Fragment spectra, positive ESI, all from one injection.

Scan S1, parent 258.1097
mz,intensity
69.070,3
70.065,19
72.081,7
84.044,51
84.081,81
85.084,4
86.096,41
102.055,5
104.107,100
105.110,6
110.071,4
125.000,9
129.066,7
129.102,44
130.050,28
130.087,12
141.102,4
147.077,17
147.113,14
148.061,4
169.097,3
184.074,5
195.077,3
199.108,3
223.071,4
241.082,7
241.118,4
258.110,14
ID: Composition C8H21NO6P+; not identified further. tR 0.3 min.

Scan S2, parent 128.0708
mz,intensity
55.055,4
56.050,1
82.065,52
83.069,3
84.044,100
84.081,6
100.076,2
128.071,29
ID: Composition C6H10NO2+; not identified further. tR 0.3 min.

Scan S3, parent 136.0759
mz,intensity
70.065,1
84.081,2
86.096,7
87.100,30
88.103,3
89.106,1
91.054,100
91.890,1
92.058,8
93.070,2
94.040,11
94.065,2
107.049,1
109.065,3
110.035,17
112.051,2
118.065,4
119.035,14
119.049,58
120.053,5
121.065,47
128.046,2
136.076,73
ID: Composition C8H10NO+; not identified further. May be an in-source fragment. tR 0.4 min.

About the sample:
Species: Bifidobacterium longum
Instrument: Q Exactive
Preparation in this study: Bacterial cultures extracted from growth medium, analysed by untargeted LC-MS/MS on a Q Exactive.
Sample metadata: treatment: no bile acids (control); material: bacterial culture; strain: G000007525 | Bifidobacterium longum subsp. longum 44B; time: 72 h
Project: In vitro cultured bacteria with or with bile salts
